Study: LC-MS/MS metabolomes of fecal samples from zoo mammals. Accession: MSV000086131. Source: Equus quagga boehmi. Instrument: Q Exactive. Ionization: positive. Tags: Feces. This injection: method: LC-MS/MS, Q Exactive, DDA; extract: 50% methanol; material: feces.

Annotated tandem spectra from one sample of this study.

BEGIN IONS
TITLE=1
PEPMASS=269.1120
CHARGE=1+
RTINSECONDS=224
252.0862 999 C12H14NO5+
251.1024 558 C12H15N2O4+
138.0182 31
END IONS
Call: The ion is C12H17N2O5+.

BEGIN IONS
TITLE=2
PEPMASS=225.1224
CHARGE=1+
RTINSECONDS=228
208.0965 60 C11H14NO3+
207.0555 68
201.0718 84
182.1175 999 C10H16NO2+
166.0575 69
165.0547 516 C9H9O3+
161.9299 71
159.9693 197
159.9316 75
155.9745 75
143.9190 136
141.9586 195
141.9209 87
136.1121 574 C9H14N+
131.9740 84
123.0804 62 C8H11O+
121.0646 210 C8H9O+
113.9637 216
93.0699 210 C7H9+
79.0541 86 C6H7+
60.0809 102 C3H10N+
58.0654 150 C3H8N+
END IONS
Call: C11H17N2O3+; most likely C11H16N2O3 as [M+H]+. No structure assigned.

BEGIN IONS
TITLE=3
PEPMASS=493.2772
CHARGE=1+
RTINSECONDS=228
429.2631 108 C26H37O5+
411.2524 229 C26H35O4+
393.2419 246 C26H33O3+
381.2416 79 C25H33O3+
375.2313 131 C26H31O2+
363.2308 144 C25H31O2+
317.1742 283 C19H25O4+
299.1639 818 C19H23O3+
285.1848 90 C19H25O2+
283.2052 135 C20H27O+
281.1895 161 C20H25O+
281.1533 185
271.1689 999 C18H23O2+
255.1745 81 C18H23O+
253.1584 792 C18H21O+
237.1630 102 C18H21+
235.1478 195 C18H19+
225.1644 108 C17H21+
147.1170 116 C11H15+
145.1009 162 C11H13+
129.0542 107 C6H9O3+
109.0648 544 C7H9O+
END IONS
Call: The ion is C27H41O8+.

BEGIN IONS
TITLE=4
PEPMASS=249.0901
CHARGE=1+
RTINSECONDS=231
249.0905 999 C17H13O2+ (precursor)
235.0744 37 C16H11O2+
231.1380 25
231.0801 143 C17H11O+
231.0594 7
221.1172 8
221.0959 203 C16H13O+
219.0794 35 C16H11O+
207.0800 16 C15H11O+
203.1062 14
189.0904 15
185.0959 14
185.0359 9
149.0122 22
147.0803 8
135.0438 21 C8H7O2+
121.0647 15
107.0851 17
107.0490 18 C7H7O+
105.0335 33 C7H5O+
93.0698 14
81.0701 8
END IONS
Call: The ion is C17H13O2+.

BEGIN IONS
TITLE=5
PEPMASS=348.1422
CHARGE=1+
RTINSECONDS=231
313.1061 54 C18H17O5+
307.1140 43
295.0960 999 C18H15O4+
277.0861 23
267.1012 139 C17H15O3+
253.0853 146 C16H13O3+
249.0906 223 C17H13O2+
230.1530 45 C15H20NO+
225.0911 58 C15H13O2+
136.0617 23
END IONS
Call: C18H22NO6+; most likely C18H18O6 as [M+NH4]+. No structure assigned.
Candidates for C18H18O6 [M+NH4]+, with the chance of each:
- O=C(O)CCc1ccc(O)c(-c2cc(CCC(=O)O)ccc2O)c1, p=0.23
- CC(=CC(=O)O)c1cc(C(C)=CC(=O)O)cc(C(C)=CC(=O)O)c1, p=0.09
- other, p=0.68

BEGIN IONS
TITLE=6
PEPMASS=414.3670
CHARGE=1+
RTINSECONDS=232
414.3703 151 C23H48N3O3+ (precursor)
397.3419 999 C23H45N2O3+
343.2950 283 C19H39N2O3+
325.2843 57 C19H37N2O2+
307.2743 57
269.2586 34
140.1432 72 C9H18N+
86.0964 126 C5H12N+
72.0808 295 C4H10N+
END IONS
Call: C23H48N3O3+; most likely C23H47N3O3 as [M+H]+. No structure assigned.

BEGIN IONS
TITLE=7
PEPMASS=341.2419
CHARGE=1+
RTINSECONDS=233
323.2333 25
306.2059 31
305.2211 58 C18H29N2O2+
233.1646 32
189.1120 20
172.1331 30
171.1491 673 C9H19N2O+
170.1177 43 C9H16NO2+
164.0705 21
154.1226 999 C9H16NO+
153.1384 43 C9H17N2+
137.0960 27
125.0963 38
109.1012 62 C8H13+
91.0541 23
86.0964 36
END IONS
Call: C18H33N2O4+; most likely C18H32N2O4 as [M+H]+. No structure assigned.

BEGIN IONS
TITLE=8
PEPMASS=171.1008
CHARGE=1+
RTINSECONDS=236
171.0998 177 C9H15O3+ (precursor)
148.9768 75
148.0183 585
130.1588 66
130.0079 475
128.9504 42
125.0960 334 C8H13O+
120.0236 152
107.0854 218 C8H11+
97.1011 999 C7H13+
97.0075 213
93.0698 61 C7H9+
89.0708 198
83.0854 504 C6H11+
81.0698 134 C6H9+
79.0542 135 C6H7+
72.0444 97
69.0699 108 C5H9+
69.0335 67 C4H5O+
67.0543 131 C5H7+
55.0545 670 C4H7+
55.0182 65 C3H3O+
END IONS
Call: The ion is C9H15O3+.

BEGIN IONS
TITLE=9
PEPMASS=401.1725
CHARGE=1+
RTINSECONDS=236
383.1642 999 C26H23O3+
382.1766 84
373.1794 95 C25H25O3+
365.1527 45 C26H21O2+
357.1841 46 C25H25O2+
355.1688 153 C25H23O2+
339.1741 128 C25H23O+
337.1581 116 C25H21O+
249.0915 84 C17H13O2+
248.1038 47
247.1020 32
231.0891 50
230.0945 49
229.0914 20
125.0959 39
END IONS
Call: Precursor ion composition C26H25O4+; no structure assigned.

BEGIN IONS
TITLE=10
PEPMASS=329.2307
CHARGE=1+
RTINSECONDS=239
293.2102 289 C18H29O3+
275.2000 855 C18H27O2+
163.1119 264 C11H15O+
161.1322 226 C12H17+
149.0963 271 C10H13O+
147.1167 447 C11H15+
145.1013 280 C11H13+
133.1009 329 C10H13+
125.0960 999 C8H13O+
121.1011 454 C9H13+
119.0856 316 C9H11+
109.1011 257 C8H13+
109.0647 252 C7H9O+
107.0854 442 C8H11+
99.0805 328 C6H11O+
95.0854 508 C7H11+
95.0489 262 C6H7O+
93.0697 368 C7H9+
83.0855 281 C6H11+
81.0698 639 C6H9+
69.0700 453 C5H9+
67.0543 232 C5H7+
END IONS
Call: The ion is C18H33O5+.

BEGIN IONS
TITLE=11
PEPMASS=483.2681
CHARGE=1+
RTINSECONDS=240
483.2691 999 C24H39N2O8+ (precursor)
465.2581 57 C24H37N2O7+
437.2636 75 C23H37N2O6+
306.2136 18
288.2035 45
287.1992 22
286.1876 18
270.1938 27
269.1891 16 C19H25O+
157.0608 378 C6H9N2O3+
115.0754 17 C6H11O2+
111.0552 102 C5H7N2O+
109.0647 20 C7H9O+
97.0645 19 C6H9O+
69.0699 23 C5H9+
END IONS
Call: Best ion formula, uncertain: C24H39N2O8+.

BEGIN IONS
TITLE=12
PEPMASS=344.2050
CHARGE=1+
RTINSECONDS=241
327.0968 56
326.1960 190 C17H28NO5+
309.0866 64
299.0551 35
227.1273 223 C12H19O4+
209.1166 83 C12H17O3+
191.1064 337
181.1221 258 C11H17O2+
173.0961 107 C12H13O+
163.1118 202 C11H15O+
153.1277 66 C10H17O+
145.1012 50 C11H13+
121.1013 53 C9H13+
118.0862 176 C5H12NO2+
111.0443 99 C6H7O2+
109.1012 72 C8H13+
107.0491 36
101.0596 63 C5H9O2+
100.0756 999 C5H10NO+
97.0650 33
67.0544 36
60.0446 73 C2H6NO+
END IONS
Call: C17H30NO6+; most likely C17H29NO6 as [M+H]+. No structure assigned.
